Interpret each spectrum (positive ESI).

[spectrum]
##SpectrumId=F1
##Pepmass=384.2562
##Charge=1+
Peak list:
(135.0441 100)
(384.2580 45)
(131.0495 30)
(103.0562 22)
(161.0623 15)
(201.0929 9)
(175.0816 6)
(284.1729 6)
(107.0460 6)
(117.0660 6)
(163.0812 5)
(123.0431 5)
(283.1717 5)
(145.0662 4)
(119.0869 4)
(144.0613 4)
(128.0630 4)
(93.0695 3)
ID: Composition C24H34NO3+; not identified further. Likely class: Benzodioxoles. Estimated probability 1.00. tR 5.0 min.
Peak formulas, by exact mass: m/z 384.2580 C24H34NO3+ precursor; m/z 283.1717 C19H23O2+ loss of C5H11NO; m/z 201.0929 C13H13O2+ loss of C11H21NO; m/z 145.0662 C10H9O+; m/z 135.0441 C8H7O2+; m/z 131.0495 C9H7O+; m/z 123.0431 C7H7O2+

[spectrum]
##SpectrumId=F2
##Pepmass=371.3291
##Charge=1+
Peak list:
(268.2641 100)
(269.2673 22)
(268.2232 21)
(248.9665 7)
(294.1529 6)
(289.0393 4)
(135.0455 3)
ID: Composition C21H43N2O3+; not identified further. Likely class: Carboxylic acids and derivatives. Estimated probability 0.99. tR 3.4 min.
Peak formulas, by exact mass: m/z 268.2641 C17H34NO+ loss of C4H9NO2

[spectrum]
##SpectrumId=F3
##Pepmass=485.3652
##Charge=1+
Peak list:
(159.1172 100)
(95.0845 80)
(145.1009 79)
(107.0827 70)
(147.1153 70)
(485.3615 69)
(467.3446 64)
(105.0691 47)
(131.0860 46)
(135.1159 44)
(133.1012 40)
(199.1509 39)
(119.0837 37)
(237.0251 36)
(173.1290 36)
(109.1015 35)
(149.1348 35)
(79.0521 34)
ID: Composition C31H49O4+; not identified further. Estimated probability 0.92. tR 2.8 min.
Peak formulas, by exact mass: m/z 485.3615 C31H49O4+ precursor; m/z 159.1172 C12H15+; m/z 147.1153 C11H15+; m/z 145.1009 C11H13+; m/z 135.1159 C10H15+; m/z 133.1012 C10H13+; m/z 131.0860 C10H11+; m/z 119.0837 C9H11+; m/z 109.1015 C8H13+; m/z 105.0691 C8H9+; m/z 95.0845 C7H11+

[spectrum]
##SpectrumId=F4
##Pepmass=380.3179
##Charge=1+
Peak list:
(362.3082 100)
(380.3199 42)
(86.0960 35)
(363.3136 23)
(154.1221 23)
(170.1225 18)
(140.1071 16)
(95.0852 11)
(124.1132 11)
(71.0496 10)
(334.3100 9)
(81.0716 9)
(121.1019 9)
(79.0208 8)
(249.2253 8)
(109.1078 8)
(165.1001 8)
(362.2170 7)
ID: Composition C23H42NO3+; not identified further. Estimated probability 0.91. tR 4.1 min.
Peak formulas, by exact mass: m/z 380.3199 C23H42NO3+ precursor; m/z 362.3082 C23H40NO2+ loss of H2O; m/z 334.3100 C22H40NO+ loss of CH2O2; m/z 154.1221 C9H16NO+; m/z 140.1071 C8H14NO+; m/z 124.1132 C8H14N+; m/z 121.1019 C9H13+; m/z 95.0852 C7H11+; m/z 86.0960 C5H12N+; m/z 81.0716 C6H9+; m/z 71.0496 C4H7O+

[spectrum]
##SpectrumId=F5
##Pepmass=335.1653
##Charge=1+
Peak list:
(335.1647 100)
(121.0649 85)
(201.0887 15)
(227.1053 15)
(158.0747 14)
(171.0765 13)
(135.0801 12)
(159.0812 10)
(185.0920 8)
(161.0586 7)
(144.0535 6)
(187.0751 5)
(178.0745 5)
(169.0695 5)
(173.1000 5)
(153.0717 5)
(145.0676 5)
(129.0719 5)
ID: Likely formula C22H22O3 ([M+H]+, ion C22H23O3+). Estimated probability 0.92. tR 3.8 min.
Peak formulas, by exact mass: m/z 335.1647 C22H23O3+ precursor; m/z 227.1053 C15H15O2+ loss of C7H8O; m/z 201.0887 C13H13O2+ loss of C9H10O; m/z 187.0751 C12H11O2+ loss of C10H12O; m/z 161.0586 C10H9O2+ loss of C12H14O; m/z 159.0812 C11H11O+ loss of C11H12O2; m/z 153.0717 C12H9+ loss of C10H14O3; m/z 135.0801 C9H11O+; m/z 121.0649 C8H9O+
Possible structures for C22H22O3 [M+H]+ (probability): COc1ccc(C=CC2=CC(=O)CC(c3ccc(OC)cc3)C2)cc1 (in silico) (13%); 2,3-bis[(4-methoxyphenyl)methylidene]cyclohexan-1-one, COc1ccc(C=C2CCCC(=O)C2=Cc2ccc(OC)cc2)cc1 (13%); 2,6-bis[(4-methoxyphenyl)methylidene]cyclohexan-1-one, COc1ccc(C=C2CCCC(=Cc3ccc(OC)cc3)C2=O)cc1 (8%); not listed (66%)

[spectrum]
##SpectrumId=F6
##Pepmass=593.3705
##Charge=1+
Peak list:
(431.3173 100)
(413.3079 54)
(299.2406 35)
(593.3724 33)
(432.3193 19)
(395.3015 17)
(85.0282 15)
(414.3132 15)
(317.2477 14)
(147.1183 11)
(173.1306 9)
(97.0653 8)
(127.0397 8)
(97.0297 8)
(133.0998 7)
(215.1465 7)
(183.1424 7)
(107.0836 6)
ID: Likely formula C33H52O9 ([M+H]+, ion C33H53O9+). Estimated probability 0.93. tR 2.6 min.
Peak formulas, by exact mass: m/z 593.3724 C33H53O9+ precursor; m/z 431.3173 C27H43O4+ loss of C6H10O5; m/z 413.3079 C27H41O3+ loss of C6H12O6; m/z 395.3015 C20H43O7+ loss of C13H10O2; m/z 317.2477 C21H33O2+; m/z 299.2406 C21H31O+; m/z 173.1306 C13H17+; m/z 147.1183 C11H15+; m/z 133.0998 C10H13+; m/z 127.0397 C6H7O3+; m/z 107.0836 C8H11+; m/z 97.0653 C6H9O+; m/z 97.0297 C5H5O2+; m/z 85.0282 C4H5O2+

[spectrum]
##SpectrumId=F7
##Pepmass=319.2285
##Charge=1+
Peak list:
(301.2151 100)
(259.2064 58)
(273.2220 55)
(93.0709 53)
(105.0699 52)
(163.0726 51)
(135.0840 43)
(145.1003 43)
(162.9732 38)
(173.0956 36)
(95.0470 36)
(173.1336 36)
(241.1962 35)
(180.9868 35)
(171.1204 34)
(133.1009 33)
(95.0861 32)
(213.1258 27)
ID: Composition C20H31O3+; not identified further. Estimated probability 1.00. tR 3.7 min.
Peak formulas, by exact mass: m/z 301.2151 C20H29O2+ loss of H2O; m/z 273.2220 C19H29O+ loss of CH2O2; m/z 259.2064 C18H27O+ loss of C2H4O2; m/z 241.1962 C18H25+ loss of C2H6O3; m/z 173.1336 C13H17+ loss of C7H14O3; m/z 173.0956 C12H13O+ loss of C8H18O2; m/z 145.1003 C11H13+ loss of C9H18O3; m/z 133.1009 C10H13+ loss of C10H18O3; m/z 105.0699 C8H9+; m/z 95.0861 C7H11+; m/z 93.0709 C7H9+

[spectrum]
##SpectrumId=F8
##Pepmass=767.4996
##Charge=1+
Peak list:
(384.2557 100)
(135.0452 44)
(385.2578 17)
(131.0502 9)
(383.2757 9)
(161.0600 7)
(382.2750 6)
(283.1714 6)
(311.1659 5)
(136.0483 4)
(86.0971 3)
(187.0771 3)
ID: Composition C48H67N2O6+; not identified further. Likely class: Benzodioxoles. Estimated probability 0.99. tR 4.3 min.
Peak formulas, by exact mass: m/z 384.2557 C24H34NO3+; m/z 382.2750 C25H36NO2+; m/z 311.1659 C20H23O3+; m/z 283.1714 C19H23O2+; m/z 161.0600 C10H9O2+; m/z 135.0452 C8H7O2+; m/z 131.0502 C9H7O+

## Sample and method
MS platform: Maxis II HD Bruker q-TOF
Sample metadata: run type: standard; material: 7-hydroxy-3-[(4-methoxyphenyl)methyl]-2,3-dihydrochromen-4-one
Project: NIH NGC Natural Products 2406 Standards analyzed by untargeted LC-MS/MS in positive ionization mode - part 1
